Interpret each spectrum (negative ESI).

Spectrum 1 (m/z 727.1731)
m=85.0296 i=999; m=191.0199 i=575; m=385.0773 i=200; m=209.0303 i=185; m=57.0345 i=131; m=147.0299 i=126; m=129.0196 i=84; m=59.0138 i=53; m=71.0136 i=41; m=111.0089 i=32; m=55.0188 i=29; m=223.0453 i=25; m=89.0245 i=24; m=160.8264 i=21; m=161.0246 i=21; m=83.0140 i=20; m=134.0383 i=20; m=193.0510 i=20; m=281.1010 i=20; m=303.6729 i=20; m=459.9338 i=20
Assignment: Tentative composition C31H35O20-. (p = 0.86). Collision energy 27.5.
Peak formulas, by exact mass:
m/z 57.0345 C3H5O-
m/z 59.0138 C2H3O2-
m/z 71.0136 C3H3O2-
m/z 85.0296 C4H5O2-
m/z 129.0196 C5H5O4-
m/z 147.0299 C5H7O5-
m/z 191.0199 C6H7O7-
m/z 209.0303 C6H9O8-
m/z 385.0773 C16H17O11-

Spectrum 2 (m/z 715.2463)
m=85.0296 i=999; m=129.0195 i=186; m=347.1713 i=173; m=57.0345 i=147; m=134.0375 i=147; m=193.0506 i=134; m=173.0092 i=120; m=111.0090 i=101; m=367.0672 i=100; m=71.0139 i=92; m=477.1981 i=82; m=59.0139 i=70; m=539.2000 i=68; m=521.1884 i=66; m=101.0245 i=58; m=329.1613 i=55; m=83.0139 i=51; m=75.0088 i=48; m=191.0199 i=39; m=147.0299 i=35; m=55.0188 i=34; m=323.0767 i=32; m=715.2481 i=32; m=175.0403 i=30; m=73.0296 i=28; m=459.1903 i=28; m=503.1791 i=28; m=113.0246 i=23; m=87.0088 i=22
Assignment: The ion is C32H43O18-. (p = 1.00). Collision energy 27.5.
Peak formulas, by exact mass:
m/z 57.0345 C3H5O-
m/z 59.0139 C2H3O2-
m/z 71.0139 C3H3O2-
m/z 75.0088 C2H3O3-
m/z 83.0139 C4H3O2-
m/z 85.0296 C4H5O2-
m/z 101.0245 C4H5O3-
m/z 111.0090 C5H3O3-
m/z 129.0195 C5H5O4-
m/z 134.0375 C8H6O2-•
m/z 173.0092 C6H5O6-
m/z 193.0506 C10H9O4-
m/z 329.1613 C16H25O7-
m/z 347.1713 C16H27O8-
m/z 367.0672 C16H15O10-
m/z 477.1981 C21H33O12-
m/z 521.1884 C22H33O14-
m/z 539.2000 C22H35O15-
m/z 715.2481 C32H43O18- (precursor)

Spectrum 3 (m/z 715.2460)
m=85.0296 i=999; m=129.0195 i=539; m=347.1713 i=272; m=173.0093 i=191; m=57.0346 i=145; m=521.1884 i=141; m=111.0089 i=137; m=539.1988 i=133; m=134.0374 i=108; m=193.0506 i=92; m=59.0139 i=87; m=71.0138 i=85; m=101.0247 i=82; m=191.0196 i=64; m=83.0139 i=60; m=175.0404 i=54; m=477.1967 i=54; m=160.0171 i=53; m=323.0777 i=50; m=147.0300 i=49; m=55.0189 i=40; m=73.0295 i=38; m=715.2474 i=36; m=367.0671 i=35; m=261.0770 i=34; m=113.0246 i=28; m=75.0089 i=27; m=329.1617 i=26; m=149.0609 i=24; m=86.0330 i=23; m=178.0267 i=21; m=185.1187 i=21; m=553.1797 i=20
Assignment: C32H43O18-; most likely C32H44O18 as [M-H]-. No structure assigned. (p = 0.98). Collision energy 27.5.
Peak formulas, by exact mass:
m/z 55.0189 C3H3O-
m/z 57.0346 C3H5O-
m/z 59.0139 C2H3O2-
m/z 71.0138 C3H3O2-
m/z 83.0139 C4H3O2-
m/z 85.0296 C4H5O2-
m/z 101.0247 C4H5O3-
m/z 111.0089 C5H3O3-
m/z 129.0195 C5H5O4-
m/z 134.0374 C8H6O2-•
m/z 147.0300 C5H7O5-
m/z 173.0093 C6H5O6-
m/z 175.0404 C10H7O3-
m/z 191.0196 C6H7O7-
m/z 193.0506 C10H9O4-
m/z 323.0777 C15H15O8-
m/z 347.1713 C16H27O8-
m/z 521.1884 C22H33O14-
m/z 539.1988 C22H35O15-
m/z 715.2474 C32H43O18- (precursor)

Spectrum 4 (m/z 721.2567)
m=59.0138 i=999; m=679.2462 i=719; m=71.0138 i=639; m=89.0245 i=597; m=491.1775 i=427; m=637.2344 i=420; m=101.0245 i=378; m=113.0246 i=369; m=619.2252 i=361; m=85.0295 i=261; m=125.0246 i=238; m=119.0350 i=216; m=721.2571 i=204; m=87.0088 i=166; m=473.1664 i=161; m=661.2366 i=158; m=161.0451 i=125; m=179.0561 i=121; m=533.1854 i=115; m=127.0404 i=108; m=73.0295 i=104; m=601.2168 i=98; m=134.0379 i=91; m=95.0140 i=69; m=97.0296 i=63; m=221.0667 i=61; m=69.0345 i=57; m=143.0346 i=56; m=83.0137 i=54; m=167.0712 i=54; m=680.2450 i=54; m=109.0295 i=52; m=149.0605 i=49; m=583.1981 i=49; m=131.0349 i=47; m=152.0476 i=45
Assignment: The ion is C31H45O19-. (p = 0.99). Collision energy 27.5.
Peak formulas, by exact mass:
m/z 59.0138 C2H3O2-
m/z 69.0345 C4H5O-
m/z 71.0138 C3H3O2-
m/z 73.0295 C3H5O2-
m/z 83.0137 C4H3O2-
m/z 85.0295 C4H5O2-
m/z 87.0088 C3H3O3-
m/z 89.0245 C3H5O3-
m/z 95.0140 C5H3O2-
m/z 97.0296 C5H5O2-
m/z 101.0245 C4H5O3-
m/z 109.0295 C6H5O2-
m/z 113.0246 C5H5O3-
m/z 119.0350 C4H7O4-
m/z 125.0246 C6H5O3-
m/z 127.0404 C6H7O3-
m/z 131.0349 C5H7O4-
m/z 143.0346 C6H7O4-
m/z 149.0605 C9H9O2-
m/z 161.0451 C6H9O5-
m/z 167.0712 C9H11O3-
m/z 179.0561 C6H11O6-
m/z 221.0667 C8H13O7-
m/z 473.1664 C21H29O12-
m/z 491.1775 C21H31O13-
m/z 601.2168 C27H37O15-
m/z 619.2252 C27H39O16-
m/z 637.2344 C27H41O17-
m/z 661.2366 C29H41O17-
m/z 679.2462 C29H43O18-
m/z 721.2571 C31H45O19- (precursor)

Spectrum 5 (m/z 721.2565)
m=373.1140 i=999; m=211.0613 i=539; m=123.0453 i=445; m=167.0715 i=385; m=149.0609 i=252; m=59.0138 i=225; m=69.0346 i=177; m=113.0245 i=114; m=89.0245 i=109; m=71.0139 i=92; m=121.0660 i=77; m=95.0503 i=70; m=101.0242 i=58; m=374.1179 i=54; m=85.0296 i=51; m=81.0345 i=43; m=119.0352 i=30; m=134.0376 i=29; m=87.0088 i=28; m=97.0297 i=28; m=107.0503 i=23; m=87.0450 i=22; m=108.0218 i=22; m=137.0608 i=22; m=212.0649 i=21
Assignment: Tentative composition C31H45O19-. (p = 0.83). Collision energy 27.5.
Peak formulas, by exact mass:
m/z 59.0138 C2H3O2-
m/z 69.0346 C4H5O-
m/z 71.0139 C3H3O2-
m/z 81.0345 C5H5O-
m/z 85.0296 C4H5O2-
m/z 89.0245 C3H5O3-
m/z 95.0503 C6H7O-
m/z 101.0242 C4H5O3-
m/z 113.0245 C5H5O3-
m/z 121.0660 C8H9O-
m/z 123.0453 C7H7O2-
m/z 149.0609 C9H9O2-
m/z 167.0715 C9H11O3-
m/z 211.0613 C10H11O5-
m/z 373.1140 C16H21O10-

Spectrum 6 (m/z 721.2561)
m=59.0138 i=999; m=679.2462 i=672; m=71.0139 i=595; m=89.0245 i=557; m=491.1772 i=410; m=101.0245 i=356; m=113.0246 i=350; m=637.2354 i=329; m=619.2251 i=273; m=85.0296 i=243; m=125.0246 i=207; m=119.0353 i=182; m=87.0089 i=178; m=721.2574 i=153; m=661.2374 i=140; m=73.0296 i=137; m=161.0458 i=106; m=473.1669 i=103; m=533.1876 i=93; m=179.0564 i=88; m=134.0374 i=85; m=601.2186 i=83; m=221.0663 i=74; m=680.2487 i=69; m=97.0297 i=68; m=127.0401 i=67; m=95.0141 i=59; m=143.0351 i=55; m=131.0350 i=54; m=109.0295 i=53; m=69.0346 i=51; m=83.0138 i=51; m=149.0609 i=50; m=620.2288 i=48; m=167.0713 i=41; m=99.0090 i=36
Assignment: The ion is C31H45O19-. (p = 0.99). Collision energy 27.5.
Peak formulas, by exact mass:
m/z 59.0138 C2H3O2-
m/z 69.0346 C4H5O-
m/z 71.0139 C3H3O2-
m/z 73.0296 C3H5O2-
m/z 83.0138 C4H3O2-
m/z 85.0296 C4H5O2-
m/z 87.0089 C3H3O3-
m/z 89.0245 C3H5O3-
m/z 95.0141 C5H3O2-
m/z 97.0297 C5H5O2-
m/z 101.0245 C4H5O3-
m/z 109.0295 C6H5O2-
m/z 113.0246 C5H5O3-
m/z 119.0353 C4H7O4-
m/z 125.0246 C6H5O3-
m/z 127.0401 C6H7O3-
m/z 131.0350 C5H7O4-
m/z 143.0351 C6H7O4-
m/z 149.0609 C9H9O2-
m/z 161.0458 C6H9O5-
m/z 167.0713 C9H11O3-
m/z 179.0564 C6H11O6-
m/z 221.0663 C8H13O7-
m/z 473.1669 C21H29O12-
m/z 491.1772 C21H31O13-
m/z 533.1876 C23H33O14-
m/z 619.2251 C27H39O16-
m/z 637.2354 C27H41O17-
m/z 661.2374 C29H41O17-
m/z 679.2462 C29H43O18-
m/z 721.2574 C31H45O19- (precursor)

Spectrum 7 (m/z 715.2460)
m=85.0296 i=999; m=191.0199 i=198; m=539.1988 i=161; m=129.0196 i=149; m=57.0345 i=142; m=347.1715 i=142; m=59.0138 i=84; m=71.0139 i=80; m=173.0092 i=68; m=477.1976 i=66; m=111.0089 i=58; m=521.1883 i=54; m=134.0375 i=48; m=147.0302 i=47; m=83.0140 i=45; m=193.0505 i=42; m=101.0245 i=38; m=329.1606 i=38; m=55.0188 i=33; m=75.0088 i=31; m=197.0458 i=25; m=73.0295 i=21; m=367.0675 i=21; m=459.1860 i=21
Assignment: The ion is C32H43O18-. (p = 1.00). Collision energy 27.5.
Peak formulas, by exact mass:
m/z 57.0345 C3H5O-
m/z 59.0138 C2H3O2-
m/z 71.0139 C3H3O2-
m/z 83.0140 C4H3O2-
m/z 85.0296 C4H5O2-
m/z 111.0089 C5H3O3-
m/z 129.0196 C5H5O4-
m/z 147.0302 C5H7O5-
m/z 173.0092 C6H5O6-
m/z 191.0199 C6H7O7-
m/z 193.0505 C10H9O4-
m/z 347.1715 C16H27O8-
m/z 477.1976 C21H33O12-
m/z 521.1883 C22H33O14-
m/z 539.1988 C22H35O15-

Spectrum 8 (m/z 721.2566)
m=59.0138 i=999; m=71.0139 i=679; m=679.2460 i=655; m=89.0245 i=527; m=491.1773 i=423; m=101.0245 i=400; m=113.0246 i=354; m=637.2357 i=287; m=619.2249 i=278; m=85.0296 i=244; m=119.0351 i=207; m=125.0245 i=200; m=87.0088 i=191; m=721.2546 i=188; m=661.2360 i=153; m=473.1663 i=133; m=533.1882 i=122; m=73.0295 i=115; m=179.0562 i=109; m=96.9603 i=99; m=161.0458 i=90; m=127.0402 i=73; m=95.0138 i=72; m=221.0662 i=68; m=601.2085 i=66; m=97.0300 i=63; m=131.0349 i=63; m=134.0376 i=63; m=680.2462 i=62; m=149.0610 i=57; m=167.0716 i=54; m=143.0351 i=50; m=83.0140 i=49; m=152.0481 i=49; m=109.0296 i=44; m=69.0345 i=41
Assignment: The ion is C31H45O19-. (p = 0.99). Collision energy 27.5.
Peak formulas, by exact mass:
m/z 59.0138 C2H3O2-
m/z 69.0345 C4H5O-
m/z 71.0139 C3H3O2-
m/z 73.0295 C3H5O2-
m/z 83.0140 C4H3O2-
m/z 85.0296 C4H5O2-
m/z 87.0088 C3H3O3-
m/z 89.0245 C3H5O3-
m/z 95.0138 C5H3O2-
m/z 97.0300 C5H5O2-
m/z 101.0245 C4H5O3-
m/z 109.0296 C6H5O2-
m/z 113.0246 C5H5O3-
m/z 119.0351 C4H7O4-
m/z 125.0245 C6H5O3-
m/z 127.0402 C6H7O3-
m/z 131.0349 C5H7O4-
m/z 143.0351 C6H7O4-
m/z 149.0610 C9H9O2-
m/z 161.0458 C6H9O5-
m/z 167.0716 C9H11O3-
m/z 179.0562 C6H11O6-
m/z 221.0662 C8H13O7-
m/z 473.1663 C21H29O12-
m/z 491.1773 C21H31O13-
m/z 533.1882 C23H33O14-
m/z 619.2249 C27H39O16-
m/z 637.2357 C27H41O17-
m/z 661.2360 C29H41O17-
m/z 679.2460 C29H43O18-
m/z 721.2546 C31H45O19- (precursor)

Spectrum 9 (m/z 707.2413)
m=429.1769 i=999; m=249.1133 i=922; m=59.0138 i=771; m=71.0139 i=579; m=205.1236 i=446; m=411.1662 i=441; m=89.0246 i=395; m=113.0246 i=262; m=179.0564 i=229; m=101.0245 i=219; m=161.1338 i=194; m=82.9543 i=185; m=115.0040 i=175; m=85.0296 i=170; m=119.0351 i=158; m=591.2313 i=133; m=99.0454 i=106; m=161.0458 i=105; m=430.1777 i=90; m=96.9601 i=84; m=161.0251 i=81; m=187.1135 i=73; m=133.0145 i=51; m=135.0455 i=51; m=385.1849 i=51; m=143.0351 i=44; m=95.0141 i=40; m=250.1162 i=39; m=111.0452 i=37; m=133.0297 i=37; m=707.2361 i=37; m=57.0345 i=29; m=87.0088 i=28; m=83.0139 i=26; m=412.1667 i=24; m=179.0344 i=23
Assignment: Tentative composition C30H43O19-. (p = 0.83). Collision energy 27.5.
Peak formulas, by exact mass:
m/z 59.0138 C2H3O2-
m/z 71.0139 C3H3O2-
m/z 85.0296 C4H5O2-
m/z 89.0246 C3H5O3-
m/z 95.0141 C5H3O2-
m/z 99.0454 C5H7O2-
m/z 101.0245 C4H5O3-
m/z 113.0246 C5H5O3-
m/z 115.0040 C4H3O4-
m/z 119.0351 C4H7O4-
m/z 133.0145 C4H5O5-
m/z 135.0455 C8H7O2-
m/z 143.0351 C6H7O4-
m/z 161.0251 C9H5O3-
m/z 161.0458 C6H9O5-
m/z 161.1338 C12H17-
m/z 179.0564 C6H11O6-
m/z 187.1135 C13H15O-
m/z 205.1236 C13H17O2-
m/z 249.1133 C14H17O4-
m/z 411.1662 C20H27O9-
m/z 429.1769 C20H29O10-
m/z 591.2313 C26H39O15-
m/z 707.2361 C30H43O19- (precursor)

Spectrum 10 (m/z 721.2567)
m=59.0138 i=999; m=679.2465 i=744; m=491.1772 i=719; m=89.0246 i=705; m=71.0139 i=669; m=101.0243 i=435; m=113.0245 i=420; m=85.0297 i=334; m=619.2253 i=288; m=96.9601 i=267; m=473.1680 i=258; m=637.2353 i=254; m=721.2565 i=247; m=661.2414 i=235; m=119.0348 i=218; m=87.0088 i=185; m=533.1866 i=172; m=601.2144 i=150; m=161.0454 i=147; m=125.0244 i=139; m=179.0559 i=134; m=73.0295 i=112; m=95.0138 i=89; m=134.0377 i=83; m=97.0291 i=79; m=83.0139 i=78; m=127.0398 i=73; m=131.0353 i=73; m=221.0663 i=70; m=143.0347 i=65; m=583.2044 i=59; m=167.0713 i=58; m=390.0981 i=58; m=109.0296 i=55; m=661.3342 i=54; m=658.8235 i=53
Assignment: The ion is C31H45O19-. (p = 0.99). Collision energy 27.5.
Peak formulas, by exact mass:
m/z 59.0138 C2H3O2-
m/z 71.0139 C3H3O2-
m/z 73.0295 C3H5O2-
m/z 83.0139 C4H3O2-
m/z 85.0297 C4H5O2-
m/z 87.0088 C3H3O3-
m/z 89.0246 C3H5O3-
m/z 95.0138 C5H3O2-
m/z 97.0291 C5H5O2-
m/z 101.0243 C4H5O3-
m/z 109.0296 C6H5O2-
m/z 113.0245 C5H5O3-
m/z 119.0348 C4H7O4-
m/z 125.0244 C6H5O3-
m/z 127.0398 C6H7O3-
m/z 131.0353 C5H7O4-
m/z 143.0347 C6H7O4-
m/z 161.0454 C6H9O5-
m/z 167.0713 C9H11O3-
m/z 179.0559 C6H11O6-
m/z 221.0663 C8H13O7-
m/z 473.1680 C21H29O12-
m/z 491.1772 C21H31O13-
m/z 533.1866 C23H33O14-
m/z 583.2044 C27H35O14-
m/z 601.2144 C27H37O15-
m/z 619.2253 C27H39O16-
m/z 637.2353 C27H41O17-
m/z 679.2465 C29H43O18-
m/z 721.2565 C31H45O19- (precursor)

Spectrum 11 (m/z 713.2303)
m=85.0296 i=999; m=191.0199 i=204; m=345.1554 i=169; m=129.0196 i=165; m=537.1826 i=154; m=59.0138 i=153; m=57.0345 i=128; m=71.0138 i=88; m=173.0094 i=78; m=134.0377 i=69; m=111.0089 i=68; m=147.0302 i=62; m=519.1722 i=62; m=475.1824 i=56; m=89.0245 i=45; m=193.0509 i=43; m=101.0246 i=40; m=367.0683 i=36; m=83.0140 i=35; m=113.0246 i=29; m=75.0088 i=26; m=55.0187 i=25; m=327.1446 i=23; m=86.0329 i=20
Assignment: C32H41O18-; most likely C32H42O18 as [M-H]-. No structure assigned. (p = 1.00). Collision energy 27.5.
Peak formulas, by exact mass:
m/z 57.0345 C3H5O-
m/z 59.0138 C2H3O2-
m/z 71.0138 C3H3O2-
m/z 85.0296 C4H5O2-
m/z 89.0245 C3H5O3-
m/z 101.0246 C4H5O3-
m/z 111.0089 C5H3O3-
m/z 129.0196 C5H5O4-
m/z 147.0302 C5H7O5-
m/z 173.0094 C6H5O6-
m/z 191.0199 C6H7O7-
m/z 193.0509 C10H9O4-
m/z 345.1554 C16H25O8-
m/z 475.1824 C21H31O12-
m/z 519.1722 C22H31O14-
m/z 537.1826 C22H33O15-

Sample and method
Species named by the depositors: Leonurus japonicus
Instrument: Q Exactive
Dataset: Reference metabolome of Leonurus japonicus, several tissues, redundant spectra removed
